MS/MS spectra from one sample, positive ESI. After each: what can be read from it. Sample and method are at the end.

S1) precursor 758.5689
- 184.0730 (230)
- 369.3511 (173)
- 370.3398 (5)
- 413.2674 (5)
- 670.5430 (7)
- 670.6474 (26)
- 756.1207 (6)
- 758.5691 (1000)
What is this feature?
PC 34:2, C42H80NO8P, [M+H]+; phosphatidylcholine by its class-specific fragments. It comes off at 11.4 min.
Fragment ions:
  758.5691 = C42H81NO8P+ precursor
  369.3511 = C27H45+
  184.0730 = C5H15NO4P+

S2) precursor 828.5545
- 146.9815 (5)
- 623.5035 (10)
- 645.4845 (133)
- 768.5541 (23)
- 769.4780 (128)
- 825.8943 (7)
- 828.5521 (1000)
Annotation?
Likely formula C46H80NO8P ([M+Na]+, ion C46H80NNaO8P+). Class: Glycerophospholipids. Estimated probability 0.91. It comes off at 6.0 min.
Fragment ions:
  828.5521 = C46H80NNaO8P+ precursor
  769.4780 = C43H71NaO8P+ (loss of C3H9N)

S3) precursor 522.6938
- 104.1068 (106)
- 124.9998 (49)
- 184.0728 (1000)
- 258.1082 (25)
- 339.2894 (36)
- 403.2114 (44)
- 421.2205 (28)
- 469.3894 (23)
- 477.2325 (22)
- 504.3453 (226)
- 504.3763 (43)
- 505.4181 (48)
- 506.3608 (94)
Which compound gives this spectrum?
No annotation. It comes off at 2.4 min.

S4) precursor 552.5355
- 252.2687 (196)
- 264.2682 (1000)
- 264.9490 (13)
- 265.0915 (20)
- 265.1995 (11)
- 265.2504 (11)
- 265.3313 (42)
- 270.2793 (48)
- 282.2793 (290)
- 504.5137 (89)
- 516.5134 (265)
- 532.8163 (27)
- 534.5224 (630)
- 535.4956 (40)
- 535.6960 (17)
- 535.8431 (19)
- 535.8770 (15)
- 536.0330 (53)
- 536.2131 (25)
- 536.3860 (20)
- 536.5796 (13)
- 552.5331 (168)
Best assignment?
[M+H]+ of Cer 18:1;O2/17:0, C35H69NO3 (rule-based lipid annotation). It comes off at 7.2 min.
Fragment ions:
  552.5331 = C35H70NO3+ precursor
  534.5224 = C35H68NO2+ (loss of H2O)
  516.5134 = C35H66NO+ (loss of 2 H2O)
  504.5137 = C34H66NO+ (loss of CH4O2)
  282.2793 = C18H36NO+
  270.2793 = C17H36NO+
  264.2682 = C18H34N+
  252.2687 = C17H34N+

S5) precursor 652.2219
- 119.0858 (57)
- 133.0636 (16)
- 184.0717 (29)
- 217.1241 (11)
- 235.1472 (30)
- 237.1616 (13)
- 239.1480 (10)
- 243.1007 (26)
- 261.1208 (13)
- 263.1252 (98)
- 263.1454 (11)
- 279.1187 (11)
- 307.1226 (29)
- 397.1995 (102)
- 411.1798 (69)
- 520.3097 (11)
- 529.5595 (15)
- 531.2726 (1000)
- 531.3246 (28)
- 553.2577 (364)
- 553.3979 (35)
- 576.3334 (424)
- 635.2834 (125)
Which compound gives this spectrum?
Not annotated. It comes off at 2.7 min.

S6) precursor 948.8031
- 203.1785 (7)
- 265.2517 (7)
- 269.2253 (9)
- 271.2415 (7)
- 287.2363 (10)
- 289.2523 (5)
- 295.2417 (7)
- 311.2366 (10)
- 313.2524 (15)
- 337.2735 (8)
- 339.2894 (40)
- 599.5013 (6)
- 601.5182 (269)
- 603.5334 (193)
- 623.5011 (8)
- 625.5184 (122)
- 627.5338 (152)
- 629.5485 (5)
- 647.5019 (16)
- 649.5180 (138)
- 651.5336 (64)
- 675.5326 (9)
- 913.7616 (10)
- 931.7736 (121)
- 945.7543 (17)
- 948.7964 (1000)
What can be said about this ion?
[M+NH4]+ of TG 58:8, C61H102O6 (rule-based lipid annotation). Only the total of carbons and double bonds is known. It comes off at 10.4 min.
Fragment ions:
  948.7964 = C61H106NO6+ precursor
  931.7736 = C61H103O6+ (loss of NH3)
  651.5336 = C43H71O4+
  649.5180 = C43H69O4+
  647.5019 = C43H67O4+
  627.5338 = C41H71O4+
  625.5184 = C41H69O4+
  603.5334 = C39H71O4+
  601.5182 = C39H69O4+
  339.2894 = C21H39O3+
  313.2524 = C22H33O+

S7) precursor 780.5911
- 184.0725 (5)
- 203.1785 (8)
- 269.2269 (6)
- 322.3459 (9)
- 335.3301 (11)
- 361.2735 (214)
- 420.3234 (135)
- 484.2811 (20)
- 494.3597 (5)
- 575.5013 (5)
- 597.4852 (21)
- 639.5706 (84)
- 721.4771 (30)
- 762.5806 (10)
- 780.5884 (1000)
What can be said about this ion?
Likely formula C45H82NO7P ([M+H]+, ion C45H83NO7P+). Class: Glycerophospholipids. Estimated probability 1.00. It comes off at 7.9 min.
Fragment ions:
  780.5884 = C45H83NO7P+ precursor
  762.5806 = C45H81NO6P+ (loss of H2O)
  639.5706 = C43H75O3+
  484.2811 = C25H43NO6P+
  361.2735 = C23H37O3+
  335.3301 = C23H43O+
  322.3459 = C22H44N+

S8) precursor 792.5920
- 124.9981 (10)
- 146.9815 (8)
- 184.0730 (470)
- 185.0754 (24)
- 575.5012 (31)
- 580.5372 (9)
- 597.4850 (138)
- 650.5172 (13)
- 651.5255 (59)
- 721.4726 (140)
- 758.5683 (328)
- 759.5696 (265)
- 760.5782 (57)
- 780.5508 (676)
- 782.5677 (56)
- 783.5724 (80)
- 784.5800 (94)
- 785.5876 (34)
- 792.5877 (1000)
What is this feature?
Level 3: PC O-38:6 | C46H82NO7P | [M+H]+. It comes off at 6.4 min.
Fragment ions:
  792.5877 = C46H83NO7P+ precursor
  575.5012 = C37H67O4+
  184.0730 = C5H15NO4P+

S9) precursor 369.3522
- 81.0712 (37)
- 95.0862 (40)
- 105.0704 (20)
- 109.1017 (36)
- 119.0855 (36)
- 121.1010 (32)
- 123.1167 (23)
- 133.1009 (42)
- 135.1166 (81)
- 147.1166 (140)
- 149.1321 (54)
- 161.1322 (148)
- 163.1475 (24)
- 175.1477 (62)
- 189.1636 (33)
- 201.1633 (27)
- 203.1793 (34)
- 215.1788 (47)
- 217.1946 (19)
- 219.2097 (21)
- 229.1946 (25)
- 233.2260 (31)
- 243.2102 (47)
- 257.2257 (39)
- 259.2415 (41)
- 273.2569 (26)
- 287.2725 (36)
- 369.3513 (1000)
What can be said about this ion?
Ion formula C27H45+; adduct and structure open. Class: Steroids and steroid derivatives. Possibly formed in the source. Estimated probability 1.00. It comes off at 10.6 min.
Fragment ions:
  369.3513 = C27H45+ precursor
  287.2725 = C21H35+ (loss of C6H10)
  273.2569 = C20H33+ (loss of C7H12)
  259.2415 = C19H31+
  257.2257 = C19H29+
  243.2102 = C18H27+
  233.2260 = C17H29+
  229.1946 = C17H25+
  219.2097 = C16H27+
  217.1946 = C16H25+
  215.1788 = C16H23+
  203.1793 = C15H23+
  201.1633 = C15H21+
  189.1636 = C14H21+
  175.1477 = C13H19+
  163.1475 = C12H19+
  161.1322 = C12H17+
  149.1321 = C11H17+
  147.1166 = C11H15+
  135.1166 = C10H15+
  133.1009 = C10H13+
  123.1167 = C9H15+
  121.1010 = C9H13+
  119.0855 = C9H11+
  109.1017 = C8H13+
  105.0704 = C8H9+
  95.0862 = C7H11+

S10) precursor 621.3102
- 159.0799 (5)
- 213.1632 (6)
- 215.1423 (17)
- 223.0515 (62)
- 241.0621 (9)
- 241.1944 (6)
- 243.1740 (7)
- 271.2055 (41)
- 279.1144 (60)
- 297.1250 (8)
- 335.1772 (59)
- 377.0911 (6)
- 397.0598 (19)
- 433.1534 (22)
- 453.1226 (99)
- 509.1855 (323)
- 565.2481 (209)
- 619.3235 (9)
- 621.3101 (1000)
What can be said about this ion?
Likely formula C33H50O7P2 ([M+H]+, ion C33H51O7P2+). Class: Benzene and substituted derivatives. Estimated probability 0.94. It comes off at 4.9 min.
Fragment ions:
  621.3101 = C33H51O7P2+ precursor
  565.2481 = C29H43O7P2+ (loss of C4H8)
  509.1855 = C25H35O7P2+
  453.1226 = C21H27O7P2+
  433.1534 = C19H31O7P2+
  397.0598 = C17H19O7P2+
  279.1144 = C15H20O3P+
  271.2055 = C19H27O+
  223.0515 = C11H12O3P+
  215.1423 = C15H19O+
Chance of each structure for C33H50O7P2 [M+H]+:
  CC(C)(C)c1ccc(OP2OCC3(CO2)COP(=O)(Oc2ccc(C(C)(C)C)cc2C(C)(C)C)OC3)c(C(C)(C)C)c1: 30%
  CC(C)(C)c1ccc(OP2(=O)OCC3(CO2)COP(=O)(c2ccc(C(C)(C)C)cc2C(C)(C)C)OC3)c(C(C)(C)C)c1 (in silico): 4%
  other: 66%

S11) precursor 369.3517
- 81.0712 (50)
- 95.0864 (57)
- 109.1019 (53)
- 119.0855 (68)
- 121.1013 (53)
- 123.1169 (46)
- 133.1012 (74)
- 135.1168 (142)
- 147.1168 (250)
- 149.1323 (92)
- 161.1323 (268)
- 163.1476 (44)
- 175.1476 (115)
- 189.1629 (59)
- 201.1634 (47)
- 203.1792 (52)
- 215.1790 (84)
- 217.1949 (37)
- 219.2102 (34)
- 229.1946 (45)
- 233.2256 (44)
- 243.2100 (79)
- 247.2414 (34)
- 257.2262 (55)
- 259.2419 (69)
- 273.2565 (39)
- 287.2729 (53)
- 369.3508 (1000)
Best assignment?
Ion formula C27H45+; adduct and structure open. Class: Steroids and steroid derivatives. Estimated probability 1.00. It comes off at 10.8 min.
Fragment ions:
  369.3508 = C27H45+ precursor
  287.2729 = C21H35+ (loss of C6H10)
  273.2565 = C20H33+ (loss of C7H12)
  259.2419 = C19H31+
  257.2262 = C19H29+
  247.2414 = C18H31+
  243.2100 = C18H27+
  233.2256 = C17H29+
  229.1946 = C17H25+
  219.2102 = C16H27+
  217.1949 = C16H25+
  215.1790 = C16H23+
  203.1792 = C15H23+
  201.1634 = C15H21+
  189.1629 = C14H21+
  175.1476 = C13H19+
  163.1476 = C12H19+
  161.1323 = C12H17+
  149.1323 = C11H17+
  147.1168 = C11H15+
  135.1168 = C10H15+
  133.1012 = C10H13+
  123.1169 = C9H15+
  121.1013 = C9H13+
  119.0855 = C9H11+
  109.1019 = C8H13+
  95.0864 = C7H11+

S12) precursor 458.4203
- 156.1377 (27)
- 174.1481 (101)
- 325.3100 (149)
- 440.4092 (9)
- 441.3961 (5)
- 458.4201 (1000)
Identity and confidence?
Ion formula C27H56NO4+; adduct and structure open. Class: Fatty Acyls. Estimated probability 0.99. It comes off at 5.0 min.
Fragment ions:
  458.4201 = C27H56NO4+ precursor
  440.4092 = C27H54NO3+ (loss of H2O)
  325.3100 = C21H41O2+
  174.1481 = C9H20NO2+
  156.1377 = C9H18NO+

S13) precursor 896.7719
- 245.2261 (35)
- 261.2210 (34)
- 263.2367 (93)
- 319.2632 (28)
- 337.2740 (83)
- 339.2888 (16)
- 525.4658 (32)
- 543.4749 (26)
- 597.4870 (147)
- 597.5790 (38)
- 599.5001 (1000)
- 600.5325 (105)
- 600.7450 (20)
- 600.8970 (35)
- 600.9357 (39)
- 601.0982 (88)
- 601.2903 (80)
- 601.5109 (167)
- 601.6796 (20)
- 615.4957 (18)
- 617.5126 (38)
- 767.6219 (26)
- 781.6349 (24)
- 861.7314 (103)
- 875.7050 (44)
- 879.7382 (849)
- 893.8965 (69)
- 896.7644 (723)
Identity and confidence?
Level 3: TG 54:6 | C57H98O6 | [M+NH4]+. Only the total of carbons and double bonds is known. It comes off at 10.1 min.
Fragment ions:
  896.7644 = C57H102NO6+ precursor
  879.7382 = C57H99O6+ (loss of NH3)
  861.7314 = C57H97O5+ (loss of H2O + NH3)
  600.5325 = C39H70NO3+
  599.5001 = C39H67O4+
  597.4870 = C39H65O4+
  337.2740 = C21H37O3+
  263.2367 = C18H31O+

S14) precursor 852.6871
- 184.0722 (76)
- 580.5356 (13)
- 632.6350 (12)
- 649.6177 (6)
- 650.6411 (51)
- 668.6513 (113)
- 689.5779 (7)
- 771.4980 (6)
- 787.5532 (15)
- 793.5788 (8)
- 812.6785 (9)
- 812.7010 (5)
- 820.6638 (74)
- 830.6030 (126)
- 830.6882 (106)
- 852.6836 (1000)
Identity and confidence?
Lipid: PC O-42:4 (C50H94NO7P, [M+H]+). Only the total of carbons and double bonds is known. It comes off at 8.2 min.
Fragment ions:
  852.6836 = C50H95NO7P+ precursor
  668.6513 = C42H86NO4+
  650.6411 = C42H84NO3+
  632.6350 = C42H82NO2+
  184.0722 = C5H15NO4P+

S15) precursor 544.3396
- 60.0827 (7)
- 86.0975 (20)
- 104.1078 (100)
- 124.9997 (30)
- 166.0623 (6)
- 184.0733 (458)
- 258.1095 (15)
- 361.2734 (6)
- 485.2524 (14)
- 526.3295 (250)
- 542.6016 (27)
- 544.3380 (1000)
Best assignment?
lysophosphatidylcholine; LPC 20:4; C28H50NO7P; [M+H]+. Double-bond position and branching are not determined. It comes off at 1.4 min.
Fragment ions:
  544.3380 = C28H51NO7P+ precursor
  526.3295 = C28H49NO6P+ (loss of H2O)
  184.0733 = C5H15NO4P+
  124.9997 = C2H6O4P+
  104.1078 = C5H14NO+

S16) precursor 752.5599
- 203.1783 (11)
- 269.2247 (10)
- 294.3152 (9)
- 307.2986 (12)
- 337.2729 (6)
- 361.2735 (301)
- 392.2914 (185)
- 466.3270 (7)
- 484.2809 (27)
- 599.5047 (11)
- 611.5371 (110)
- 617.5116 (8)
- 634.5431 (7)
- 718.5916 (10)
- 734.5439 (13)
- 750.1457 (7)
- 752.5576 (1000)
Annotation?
Ion formula C43H79NO7P+; adduct and structure open. Estimated probability 0.99. It comes off at 7.4 min.
Fragment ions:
  752.5576 = C43H79NO7P+ precursor
  734.5439 = C43H77NO6P+ (loss of H2O)
  611.5371 = C41H71O3+
  484.2809 = C25H43NO6P+
  392.2914 = C20H43NO4P+
  361.2735 = C23H37O3+
  307.2986 = C21H39O+

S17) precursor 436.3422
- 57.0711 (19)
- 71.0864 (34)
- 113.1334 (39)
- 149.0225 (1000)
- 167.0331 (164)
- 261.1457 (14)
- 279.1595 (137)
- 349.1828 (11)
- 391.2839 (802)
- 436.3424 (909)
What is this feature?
Likely formula C26H42O4 ([M+NH4]+, ion C26H46NO4+). Class: Benzene and substituted derivatives. Estimated probability 0.94. It comes off at 8.0 min.
Fragment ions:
  436.3424 = C26H46NO4+ precursor
  391.2839 = C24H39O4+ (loss of C2H7N)
  279.1595 = C16H23O4+
  167.0331 = C8H7O4+
  149.0225 = C8H5O3+

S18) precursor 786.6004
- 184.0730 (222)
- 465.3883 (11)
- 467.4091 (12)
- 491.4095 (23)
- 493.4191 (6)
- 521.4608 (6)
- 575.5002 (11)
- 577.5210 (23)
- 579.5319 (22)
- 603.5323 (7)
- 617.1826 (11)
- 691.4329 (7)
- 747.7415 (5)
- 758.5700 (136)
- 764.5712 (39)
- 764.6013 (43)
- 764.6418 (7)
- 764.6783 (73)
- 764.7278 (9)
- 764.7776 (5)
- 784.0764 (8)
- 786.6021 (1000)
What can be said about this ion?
PC 36:2, C44H84NO8P, [M+H]+; phosphatidylcholine by its class-specific fragments. It comes off at 9.7 min.
Fragment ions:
  786.6021 = C44H85NO8P+ precursor
  758.5700 = C42H81NO8P+ (loss of C2H4)
  579.5319 = C37H71O4+
  577.5210 = C37H69O4+
  575.5002 = C37H67O4+
  491.4095 = C31H55O4+
  467.4091 = C29H55O4+
  184.0730 = C5H15NO4P+

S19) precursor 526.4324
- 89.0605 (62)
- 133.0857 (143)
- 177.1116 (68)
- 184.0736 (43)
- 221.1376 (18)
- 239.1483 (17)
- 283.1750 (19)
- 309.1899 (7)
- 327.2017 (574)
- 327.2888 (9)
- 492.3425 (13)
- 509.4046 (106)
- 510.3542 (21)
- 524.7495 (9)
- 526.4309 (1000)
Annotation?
Likely formula C27H56O8 ([M+NH4]+, ion C27H60NO8+). Estimated probability 0.91. It comes off at 2.0 min.
Fragment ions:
  526.4309 = C27H60NO8+ precursor
  509.4046 = C27H57O8+ (loss of NH3)
  327.2017 = C14H31O8+

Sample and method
Organism or sample type: Mus musculus
Material: plasma
Time: 10 months
Treatment: maternal Mediterranean diet plus BPA
Project: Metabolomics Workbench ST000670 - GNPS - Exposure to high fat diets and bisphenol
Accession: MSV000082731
